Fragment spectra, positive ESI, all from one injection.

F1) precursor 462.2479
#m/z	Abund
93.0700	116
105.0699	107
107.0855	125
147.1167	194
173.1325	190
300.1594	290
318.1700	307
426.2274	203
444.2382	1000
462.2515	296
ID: C25H36NO7+; most likely C25H35NO7 as [M+H]+. No structure assigned. RT = 525 s.
Annotated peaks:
- 93.0700 = C7H9+
- 105.0699 = C8H9+
- 107.0855 = C8H11+
- 147.1167 = C11H15+
- 173.1325 = C13H17+
- 300.1594 = C18H22NO3+
- 318.1700 = C18H24NO4+
- 426.2274 = C25H32NO5+ loss of 2 H2O
- 444.2382 = C25H34NO6+ loss of H2O
- 462.2515 = C25H36NO7+ (precursor)

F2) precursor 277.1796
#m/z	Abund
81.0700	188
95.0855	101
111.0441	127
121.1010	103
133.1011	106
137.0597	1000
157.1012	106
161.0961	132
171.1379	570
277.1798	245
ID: Ion formula C17H25O3+; adduct and structure open. RT = 525 s.
Annotated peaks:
- 81.0700 = C6H9+
- 95.0855 = C7H11+
- 111.0441 = C6H7O2+
- 121.1010 = C9H13+
- 133.1011 = C10H13+
- 137.0597 = C8H9O2+
- 157.1012 = C12H13+
- 161.0961 = C11H13O+
- 171.1379 = C10H19O2+
- 277.1798 = C17H25O3+ (precursor)

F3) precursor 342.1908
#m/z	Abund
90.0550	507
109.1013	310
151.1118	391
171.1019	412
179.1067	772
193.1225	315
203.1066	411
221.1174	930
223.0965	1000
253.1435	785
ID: Ion formula C17H28NO6+; adduct and structure open. RT = 526 s.
Annotated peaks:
- 109.1013 = C8H13+
- 151.1118 = C10H15O+
- 171.1019 = C9H15O3+
- 179.1067 = C11H15O2+
- 193.1225 = C12H17O2+
- 221.1174 = C13H17O3+
- 223.0965 = C12H15O4+
- 253.1435 = C14H21O4+ loss of C3H7NO2

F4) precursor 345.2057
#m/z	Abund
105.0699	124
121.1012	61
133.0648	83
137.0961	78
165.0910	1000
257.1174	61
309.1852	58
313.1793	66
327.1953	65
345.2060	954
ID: Ion formula C21H29O4+; adduct and structure open. RT = 526 s.
Annotated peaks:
- 105.0699 = C8H9+
- 121.1012 = C9H13+
- 133.0648 = C9H9O+
- 137.0961 = C9H13O+
- 165.0910 = C10H13O2+
- 257.1174 = C16H17O3+ loss of C5H12O
- 309.1852 = C21H25O2+ loss of 2 H2O
- 313.1793 = C20H25O3+ loss of CH4O
- 327.1953 = C21H27O3+ loss of H2O
- 345.2060 = C21H29O4+ (precursor)

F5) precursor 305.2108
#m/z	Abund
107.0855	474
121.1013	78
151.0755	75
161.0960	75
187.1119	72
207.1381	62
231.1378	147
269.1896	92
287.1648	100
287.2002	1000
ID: C19H29O3+; most likely C19H28O3 as [M+H]+. No structure assigned. RT = 526 s.
Annotated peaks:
- 107.0855 = C8H11+
- 121.1013 = C9H13+
- 151.0755 = C9H11O2+
- 161.0960 = C11H13O+
- 187.1119 = C13H15O+
- 207.1381 = C13H19O2+ loss of C6H10O
- 231.1378 = C15H19O2+ loss of C4H10O
- 269.1896 = C19H25O+ loss of 2 H2O
- 287.2002 = C19H27O2+ loss of H2O

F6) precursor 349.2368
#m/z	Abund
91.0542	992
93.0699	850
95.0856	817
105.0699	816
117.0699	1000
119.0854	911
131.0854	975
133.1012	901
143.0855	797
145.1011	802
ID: C21H33O4+; most likely C21H32O4 as [M+H]+. No structure assigned. RT = 530 s.
Annotated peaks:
- 91.0542 = C7H7+
- 93.0699 = C7H9+
- 95.0856 = C7H11+
- 105.0699 = C8H9+
- 117.0699 = C9H9+
- 119.0854 = C9H11+
- 131.0854 = C10H11+
- 133.1012 = C10H13+
- 143.0855 = C11H11+
- 145.1011 = C11H13+

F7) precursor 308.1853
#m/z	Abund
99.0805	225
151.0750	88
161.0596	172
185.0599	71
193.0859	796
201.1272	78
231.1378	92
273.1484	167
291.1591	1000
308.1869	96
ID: C17H26NO4+; most likely C17H22O4 as [M+NH4]+. No structure assigned. RT = 531 s.
Annotated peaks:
- 99.0805 = C6H11O+
- 151.0750 = C9H11O2+
- 161.0596 = C10H9O2+
- 193.0859 = C11H13O3+
- 201.1272 = C14H17O+
- 231.1378 = C15H19O2+ loss of C2H7NO2
- 273.1484 = C17H21O3+ loss of H2O + NH3
- 291.1591 = C17H23O4+ loss of NH3
- 308.1869 = C17H26NO4+ (precursor)

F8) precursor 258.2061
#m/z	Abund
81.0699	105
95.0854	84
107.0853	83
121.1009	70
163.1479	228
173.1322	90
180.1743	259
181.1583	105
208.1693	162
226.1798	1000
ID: Ion formula C14H28NO3+; adduct and structure open. Likely class: Fatty Acyls. RT = 535 s.
Annotated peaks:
- 81.0699 = C6H9+
- 95.0854 = C7H11+
- 107.0853 = C8H11+
- 121.1009 = C9H13+
- 163.1479 = C12H19+ loss of C2H9NO3
- 173.1322 = C13H17+ loss of CH11NO3
- 180.1743 = C12H22N+ loss of C2H6O3
- 181.1583 = C12H21O+ loss of C2H7NO2
- 208.1693 = C13H22NO+ loss of CH6O2
- 226.1798 = C13H24NO2+ loss of CH4O

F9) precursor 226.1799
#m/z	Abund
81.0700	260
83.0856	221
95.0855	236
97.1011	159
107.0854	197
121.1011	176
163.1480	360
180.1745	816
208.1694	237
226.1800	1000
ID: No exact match. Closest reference: Brassylic acid, O=C(O)CCCCCCCCCCCC(=O)O ([M+H-H2O]+ 227.1642), shifted by -0.9840 (+HN -O). 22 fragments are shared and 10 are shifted. That gives C13H24NO2+. Reads as O replaced by NH (such as acid to amide). Treat the relationship as a lead only. Co-elutes with F8, which gives this ion as a fragment: possibly formed in the source. RT = 536 s.
Annotated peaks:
- 81.0700 = C6H9+
- 83.0856 = C6H11+
- 95.0855 = C7H11+
- 97.1011 = C7H13+
- 107.0854 = C8H11+
- 121.1011 = C9H13+
- 163.1480 = C12H19+ loss of CH5NO2
- 180.1745 = C12H22N+ loss of CH2O2
- 208.1694 = C13H22NO+ loss of H2O
- 226.1800 = C13H24NO2+ (precursor)

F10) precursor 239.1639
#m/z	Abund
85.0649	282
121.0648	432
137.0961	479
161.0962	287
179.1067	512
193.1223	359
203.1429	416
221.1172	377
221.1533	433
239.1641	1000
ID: Ion formula C14H23O3+; adduct and structure open. RT = 537 s.
Annotated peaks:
- 85.0649 = C5H9O+
- 121.0648 = C8H9O+
- 137.0961 = C9H13O+
- 161.0962 = C11H13O+ loss of C3H10O2
- 179.1067 = C11H15O2+ loss of C3H8O
- 193.1223 = C12H17O2+ loss of C2H6O
- 203.1429 = C14H19O+ loss of 2 H2O
- 221.1533 = C14H21O2+ loss of H2O
- 239.1641 = C14H23O3+ (precursor)

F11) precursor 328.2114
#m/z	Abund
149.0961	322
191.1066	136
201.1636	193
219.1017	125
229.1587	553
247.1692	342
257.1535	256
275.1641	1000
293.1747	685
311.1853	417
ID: Ion formula C17H30NO5+; adduct and structure open. RT = 538 s.
Annotated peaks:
- 149.0961 = C10H13O+
- 201.1636 = C15H21+
- 229.1587 = C16H21O+ loss of CH9NO4
- 247.1692 = C16H23O2+ loss of CH7NO3
- 257.1535 = C17H21O2+ loss of H9NO3
- 275.1641 = C17H23O3+ loss of 2 H2O + NH3
- 293.1747 = C17H25O4+ loss of H2O + NH3
- 311.1853 = C17H27O5+ loss of NH3

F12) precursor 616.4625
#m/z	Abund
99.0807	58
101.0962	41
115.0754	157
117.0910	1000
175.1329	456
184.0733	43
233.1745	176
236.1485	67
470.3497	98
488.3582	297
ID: PPG (10), CC(O)COC(C)COC(C)COC(C)COC(C)COC(C)COC(C)COC(C)COC(C)COC(C)CO or a close isomer (C30H62O11, [M+NH4]+). Likely class: Organooxygen compounds. RT = 538 s.
Annotated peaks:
- 99.0807 = C6H11O+
- 101.0962 = C6H13O+
- 115.0754 = C6H11O2+
- 117.0910 = C6H13O2+
- 175.1329 = C9H19O3+
- 233.1745 = C12H25O4+
- 236.1485 = C10H22NO5+
Chance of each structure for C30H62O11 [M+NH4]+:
- 0.46 PPG (10), CC(O)COC(C)COC(C)COC(C)COC(C)COC(C)COC(C)COC(C)COC(C)COC(C)CO
- 0.10 CC(O)COC(C)COC(C)COC(C)COC(C)COCC(C)OCC(C)OCC(C)OCC(C)OCC(C)O
- 0.44 not listed

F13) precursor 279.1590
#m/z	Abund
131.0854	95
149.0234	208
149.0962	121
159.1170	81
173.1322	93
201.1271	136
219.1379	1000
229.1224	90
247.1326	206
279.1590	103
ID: Ion formula C16H23O4+; adduct and structure open. RT = 540 s.
Annotated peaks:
- 131.0854 = C10H11+
- 149.0234 = C8H5O3+
- 149.0962 = C10H13O+
- 159.1170 = C12H15+
- 173.1322 = C13H17+
- 201.1271 = C14H17O+ loss of C2H6O3
- 219.1379 = C14H19O2+ loss of C2H4O2
- 229.1224 = C15H17O2+ loss of CH6O2
- 247.1326 = C15H19O3+ loss of CH4O
- 279.1590 = C16H23O4+ (precursor)

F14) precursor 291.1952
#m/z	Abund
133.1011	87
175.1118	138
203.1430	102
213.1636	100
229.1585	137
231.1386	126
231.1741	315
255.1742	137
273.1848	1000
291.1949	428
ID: C18H27O3+; most likely C18H26O3 as [M+H]+. No structure assigned. RT = 540 s.
Annotated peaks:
- 133.1011 = C10H13+
- 175.1118 = C12H15O+
- 203.1430 = C14H19O+ loss of C4H8O2
- 213.1636 = C16H21+ loss of C2H6O3
- 229.1585 = C16H21O+ loss of C2H6O2
- 231.1386 = C15H19O2+ loss of C3H8O
- 231.1741 = C16H23O+ loss of C2H4O2
- 255.1742 = C18H23O+ loss of 2 H2O
- 273.1848 = C18H25O2+ loss of H2O
- 291.1949 = C18H27O3+ (precursor)

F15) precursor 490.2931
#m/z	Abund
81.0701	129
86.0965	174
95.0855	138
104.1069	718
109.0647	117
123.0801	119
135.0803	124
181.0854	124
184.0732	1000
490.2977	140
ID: Level 3: LPC 16:3 | C24H44NO7P | [M+H]+. RT = 541 s.
Annotated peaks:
- 81.0701 = C6H9+
- 86.0965 = C5H12N+
- 95.0855 = C7H11+
- 104.1069 = C5H14NO+
- 109.0647 = C7H9O+
- 123.0801 = C8H11O+
- 135.0803 = C9H11O+
- 181.0854 = C10H13O3+
- 184.0732 = C5H15NO4P+
- 490.2977 = C24H45NO7P+ (precursor)

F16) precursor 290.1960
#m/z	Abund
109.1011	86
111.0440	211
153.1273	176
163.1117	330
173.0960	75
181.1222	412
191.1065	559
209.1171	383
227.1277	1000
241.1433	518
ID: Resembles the [M+NH4]+ spectrum of 4-Oxododecanedioic acid (O=C(O)CCCCCCCC(=O)CCC(=O)O, m/z 262.1649); the precursor differs by +C2H4. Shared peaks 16, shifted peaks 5. Likely C14H24O5, observed as [M+NH4]+. The link is tentative. RT = 543 s.
Annotated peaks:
- 109.1011 = C8H13+
- 111.0440 = C6H7O2+
- 153.1273 = C10H17O+
- 163.1117 = C11H15O+
- 173.0960 = C12H13O+
- 181.1222 = C11H17O2+
- 191.1065 = C12H15O2+ loss of C2H13NO3
- 209.1171 = C12H17O3+ loss of C2H11NO2
- 227.1277 = C12H19O4+ loss of C2H9NO

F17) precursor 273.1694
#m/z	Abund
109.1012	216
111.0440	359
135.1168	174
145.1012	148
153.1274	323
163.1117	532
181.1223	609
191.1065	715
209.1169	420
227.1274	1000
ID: C14H25O5+; most likely C14H24O5 as [M+H]+. No structure assigned. RT = 544 s.
Annotated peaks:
- 109.1012 = C8H13+
- 111.0440 = C6H7O2+
- 135.1168 = C10H15+
- 145.1012 = C11H13+
- 153.1274 = C10H17O+
- 163.1117 = C11H15O+
- 181.1223 = C11H17O2+ loss of C3H8O3
- 191.1065 = C12H15O2+ loss of C2H10O3
- 209.1169 = C12H17O3+ loss of C2H8O2
- 227.1274 = C12H19O4+ loss of C2H6O

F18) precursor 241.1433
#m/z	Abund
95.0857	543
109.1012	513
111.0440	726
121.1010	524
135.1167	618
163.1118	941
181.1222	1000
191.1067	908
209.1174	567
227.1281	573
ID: Ion formula C13H21O4+; adduct and structure open. RT = 545 s.
Annotated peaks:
- 95.0857 = C7H11+
- 109.1012 = C8H13+
- 111.0440 = C6H7O2+
- 121.1010 = C9H13+
- 135.1167 = C10H15+
- 163.1118 = C11H15O+ loss of C2H6O3
- 181.1222 = C11H17O2+ loss of C2H4O2
- 191.1067 = C12H15O2+ loss of CH6O2
- 209.1174 = C12H17O3+ loss of CH4O
- 227.1281 = C12H19O4+ loss of CH2

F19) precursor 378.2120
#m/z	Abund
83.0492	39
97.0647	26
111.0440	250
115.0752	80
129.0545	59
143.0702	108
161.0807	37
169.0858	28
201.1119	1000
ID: C17H32NO8+; most likely C17H28O8 as [M+NH4]+. No structure assigned. RT = 545 s.
Annotated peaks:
- 111.0440 = C6H7O2+
- 115.0752 = C6H11O2+
- 129.0545 = C6H9O3+
- 143.0702 = C7H11O3+
- 201.1119 = C10H17O4+

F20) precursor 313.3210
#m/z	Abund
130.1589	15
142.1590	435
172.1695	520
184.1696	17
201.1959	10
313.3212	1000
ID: C19H41N2O+; most likely C19H40N2O as [M+H]+. No structure assigned. Likely class: Carboxylic acids and derivatives. RT = 548 s.
Annotated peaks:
- 142.1590 = C9H20N+
- 172.1695 = C10H22NO+
- 313.3212 = C19H41N2O+ (precursor)
Chance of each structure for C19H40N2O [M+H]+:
- 0.10 CCCCCCCCNCCC(=O)NCCCCCCCC (in silico)
- 0.90 not listed

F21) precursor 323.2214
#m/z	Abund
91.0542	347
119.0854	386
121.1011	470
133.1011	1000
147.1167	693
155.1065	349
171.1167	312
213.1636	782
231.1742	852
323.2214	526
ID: Ion formula C19H31O4+; adduct and structure open. RT = 548 s.
Annotated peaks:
- 91.0542 = C7H7+
- 119.0854 = C9H11+
- 121.1011 = C9H13+
- 133.1011 = C10H13+
- 147.1167 = C11H15+
- 155.1065 = C9H15O2+
- 171.1167 = C13H15+
- 213.1636 = C16H21+
- 231.1742 = C16H23O+ loss of C3H8O3
- 323.2214 = C19H31O4+ (precursor)

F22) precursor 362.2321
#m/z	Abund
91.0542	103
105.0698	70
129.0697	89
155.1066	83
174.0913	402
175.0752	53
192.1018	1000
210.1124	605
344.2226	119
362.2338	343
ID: Ion formula C21H32NO4+; adduct and structure open. RT = 550 s.
Annotated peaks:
- 91.0542 = C7H7+
- 105.0698 = C8H9+
- 129.0697 = C10H9+
- 155.1066 = C9H15O2+
- 174.0913 = C11H12NO+
- 175.0752 = C11H11O2+
- 192.1018 = C11H14NO2+
- 210.1124 = C11H16NO3+
- 344.2226 = C21H30NO3+ loss of H2O
- 362.2338 = C21H32NO4+ (precursor)

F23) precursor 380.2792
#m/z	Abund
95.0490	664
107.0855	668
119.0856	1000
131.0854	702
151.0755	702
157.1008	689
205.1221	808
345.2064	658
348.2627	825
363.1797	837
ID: Ion formula C22H38NO4+; adduct and structure open. RT = 551 s.
Annotated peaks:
- 95.0490 = C6H7O+
- 107.0855 = C8H11+
- 119.0856 = C9H11+
- 131.0854 = C10H11+
- 151.0755 = C9H11O2+
- 157.1008 = C12H13+
- 205.1221 = C13H17O2+

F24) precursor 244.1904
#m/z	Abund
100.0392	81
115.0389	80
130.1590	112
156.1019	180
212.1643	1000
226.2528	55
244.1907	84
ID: C13H26NO3+; most likely C13H25NO3 as [M+H]+. No structure assigned. Likely class: Fatty Acyls. RT = 551 s.
Annotated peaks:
- 100.0392 = C4H6NO2+
- 115.0389 = C5H7O3+
- 130.1590 = C8H20N+
- 156.1019 = C8H14NO2+ loss of C5H12O
- 212.1643 = C12H22NO2+ loss of CH4O
- 244.1907 = C13H26NO3+ (precursor)
Chance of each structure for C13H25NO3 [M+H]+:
- 0.24 methyl 4-[bis(2-methylpropyl)amino]-4-oxobutanoate, COC(=O)CCC(=O)N(CC(C)C)CC(C)C
- 0.15 CCCCN(CCCC)C(=O)CCC(=O)OC (in silico)
- 0.61 not listed

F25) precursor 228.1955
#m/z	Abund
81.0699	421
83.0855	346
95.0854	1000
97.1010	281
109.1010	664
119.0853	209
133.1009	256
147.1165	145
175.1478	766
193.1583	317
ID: Ion formula C13H26NO2+; adduct and structure open. RT = 551 s.
Annotated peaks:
- 81.0699 = C6H9+
- 83.0855 = C6H11+
- 95.0854 = C7H11+
- 97.1010 = C7H13+
- 109.1010 = C8H13+
- 119.0853 = C9H11+
- 133.1009 = C10H13+ loss of C3H13NO2
- 147.1165 = C11H15+ loss of C2H11NO2
- 175.1478 = C13H19+ loss of 2 H2O + NH3
- 193.1583 = C13H21O+ loss of H2O + NH3

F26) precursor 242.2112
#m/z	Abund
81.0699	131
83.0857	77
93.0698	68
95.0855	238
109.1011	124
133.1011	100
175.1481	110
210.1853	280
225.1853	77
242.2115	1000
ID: Ion formula C14H28NO2+; adduct and structure open. RT = 553 s.
Annotated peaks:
- 81.0699 = C6H9+
- 83.0857 = C6H11+
- 93.0698 = C7H9+
- 95.0855 = C7H11+
- 109.1011 = C8H13+
- 133.1011 = C10H13+
- 175.1481 = C13H19+ loss of CH9NO2
- 210.1853 = C13H24NO+ loss of CH4O
- 225.1853 = C14H25O2+ loss of NH3
- 242.2115 = C14H28NO2+ (precursor)

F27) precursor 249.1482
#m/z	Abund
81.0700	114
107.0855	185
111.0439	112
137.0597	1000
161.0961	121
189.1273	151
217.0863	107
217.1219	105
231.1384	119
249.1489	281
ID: C15H21O3+; most likely C15H20O3 as [M+H]+. No structure assigned. RT = 553 s.
Annotated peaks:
- 81.0700 = C6H9+
- 107.0855 = C8H11+
- 111.0439 = C6H7O2+
- 137.0597 = C8H9O2+
- 161.0961 = C11H13O+ loss of C4H8O2
- 189.1273 = C13H17O+ loss of C2H4O2
- 217.1219 = C14H17O2+ loss of CH4O
- 231.1384 = C15H19O2+ loss of H2O
- 249.1489 = C15H21O3+ (precursor)

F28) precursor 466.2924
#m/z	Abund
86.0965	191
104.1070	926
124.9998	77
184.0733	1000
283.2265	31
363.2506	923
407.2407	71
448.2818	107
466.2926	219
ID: LPC 14:1, C22H44NO7P, [M+H]+; lysophosphatidylcholine by its class-specific fragments. RT = 557 s.
Annotated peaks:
- 86.0965 = C5H12N+
- 104.1070 = C5H14NO+
- 124.9998 = C2H6O4P+
- 184.0733 = C5H15NO4P+
- 448.2818 = C22H43NO6P+ loss of H2O
- 466.2926 = C22H45NO7P+ (precursor)

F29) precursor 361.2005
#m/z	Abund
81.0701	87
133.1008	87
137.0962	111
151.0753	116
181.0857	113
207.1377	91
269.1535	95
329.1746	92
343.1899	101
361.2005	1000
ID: Ion formula C21H29O5+; adduct and structure open. RT = 558 s.
Annotated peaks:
- 81.0701 = C6H9+
- 133.1008 = C10H13+
- 137.0962 = C9H13O+
- 151.0753 = C9H11O2+
- 181.0857 = C10H13O3+
- 207.1377 = C13H19O2+
- 269.1535 = C18H21O2+ loss of C3H8O3
- 329.1746 = C20H25O4+ loss of CH4O
- 343.1899 = C21H27O4+ loss of H2O
- 361.2005 = C21H29O5+ (precursor)

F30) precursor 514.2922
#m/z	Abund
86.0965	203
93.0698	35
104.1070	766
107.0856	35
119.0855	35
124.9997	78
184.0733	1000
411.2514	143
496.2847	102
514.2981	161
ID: Fragments are those of a lysophosphatidylcholine. Mass fits LPC 18:5, C26H44NO7P, as [M+H]+. The chain is known only by its carbons and double bonds. RT = 559 s.
Annotated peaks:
- 86.0965 = C5H12N+
- 104.1070 = C5H14NO+
- 124.9997 = C2H6O4P+
- 184.0733 = C5H15NO4P+
- 411.2514 = C19H40O7P+
- 514.2981 = C26H45NO7P+ (precursor)

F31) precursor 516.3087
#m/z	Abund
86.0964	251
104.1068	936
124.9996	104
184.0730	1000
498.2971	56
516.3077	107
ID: Lipid: LPC 18:4 (C26H46NO7P, [M+H]+). RT = 560 s.
Annotated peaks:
- 86.0964 = C5H12N+
- 104.1068 = C5H14NO+
- 124.9996 = C2H6O4P+
- 184.0730 = C5H15NO4P+
- 498.2971 = C26H45NO6P+ loss of H2O
- 516.3077 = C26H47NO7P+ (precursor)

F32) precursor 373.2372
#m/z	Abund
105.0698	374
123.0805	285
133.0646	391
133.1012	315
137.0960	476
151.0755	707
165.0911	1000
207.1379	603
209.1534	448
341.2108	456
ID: Unassigned. RT = 560 s

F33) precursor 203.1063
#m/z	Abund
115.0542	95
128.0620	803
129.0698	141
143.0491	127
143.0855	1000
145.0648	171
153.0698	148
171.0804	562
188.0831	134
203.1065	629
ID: Ion formula C13H15O2+; adduct and structure open. RT = 561 s.
Annotated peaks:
- 115.0542 = C9H7+ loss of C4H8O2
- 128.0620 = C10H8+•
- 129.0698 = C10H9+ loss of C3H6O2
- 143.0491 = C10H7O+ loss of C3H8O
- 143.0855 = C11H11+ loss of C2H4O2
- 145.0648 = C10H9O+ loss of C3H6O
- 153.0698 = C12H9+ loss of CH6O2
- 171.0804 = C12H11O+ loss of CH4O
- 188.0831 = C12H12O2+•
- 203.1065 = C13H15O2+ (precursor)

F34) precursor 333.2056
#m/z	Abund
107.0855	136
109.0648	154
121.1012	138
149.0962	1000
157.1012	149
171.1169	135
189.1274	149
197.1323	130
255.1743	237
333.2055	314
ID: Ion formula C20H29O4+; adduct and structure open. RT = 562 s.
Annotated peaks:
- 107.0855 = C8H11+
- 109.0648 = C7H9O+
- 121.1012 = C9H13+
- 149.0962 = C10H13O+
- 157.1012 = C12H13+
- 171.1169 = C13H15+
- 189.1274 = C13H17O+
- 197.1323 = C15H17+
- 255.1743 = C18H23O+ loss of C2H6O3
- 333.2055 = C20H29O4+ (precursor)

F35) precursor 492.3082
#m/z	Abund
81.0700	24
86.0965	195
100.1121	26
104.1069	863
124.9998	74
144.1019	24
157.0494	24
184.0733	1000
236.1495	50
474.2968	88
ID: Level 3: LPC 16:2 | C24H46NO7P | [M+H]+. Double-bond position and branching are not determined. RT = 562 s.
Annotated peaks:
- 86.0965 = C5H12N+
- 104.1069 = C5H14NO+
- 124.9998 = C2H6O4P+
- 184.0733 = C5H15NO4P+
- 474.2968 = C24H45NO6P+ loss of H2O

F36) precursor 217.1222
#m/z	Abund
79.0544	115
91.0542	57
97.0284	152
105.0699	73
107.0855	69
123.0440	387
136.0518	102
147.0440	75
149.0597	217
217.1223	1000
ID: Ion formula C14H17O2+; adduct and structure open. RT = 564 s.
Annotated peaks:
- 79.0544 = C6H7+
- 91.0542 = C7H7+
- 97.0284 = C5H5O2+
- 105.0699 = C8H9+
- 107.0855 = C8H11+
- 123.0440 = C7H7O2+ loss of C7H10
- 136.0518 = C8H8O2+•
- 147.0440 = C9H7O2+ loss of C5H10
- 149.0597 = C9H9O2+ loss of C5H8
- 217.1223 = C14H17O2+ (precursor)

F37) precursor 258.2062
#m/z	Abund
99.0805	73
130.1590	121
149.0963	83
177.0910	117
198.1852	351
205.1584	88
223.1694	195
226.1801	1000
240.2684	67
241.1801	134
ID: Ion formula C14H28NO3+; adduct and structure open. Another ion of the same compound would help confirm this. RT = 567 s.
Annotated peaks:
- 99.0805 = C6H11O+
- 130.1590 = C8H20N+
- 198.1852 = C12H24NO+ loss of C2H4O2
- 205.1584 = C14H21O+ loss of 2 H2O + NH3
- 223.1694 = C14H23O2+ loss of H2O + NH3
- 226.1801 = C13H24NO2+ loss of CH4O
- 241.1801 = C14H25O3+ loss of NH3

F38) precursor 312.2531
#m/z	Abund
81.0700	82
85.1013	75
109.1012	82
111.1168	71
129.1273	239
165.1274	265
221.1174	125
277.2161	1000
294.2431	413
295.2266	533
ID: Ion formula C18H34NO3+; adduct and structure open. RT = 567 s.
Annotated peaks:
- 81.0700 = C6H9+
- 85.1013 = C6H13+
- 109.1012 = C8H13+
- 111.1168 = C8H15+
- 129.1273 = C8H17O+
- 165.1274 = C11H17O+
- 277.2161 = C18H29O2+ loss of H2O + NH3
- 294.2431 = C18H32NO2+ loss of H2O
- 295.2266 = C18H31O3+ loss of NH3

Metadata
Source given for the study: Ocean Environmental Samples
Mass spectrometer: Q Exactive
Run details: method: Q Exactive LC-MS
Title: 220420 PlumesBlooms EnvMetabOrbi
Accession: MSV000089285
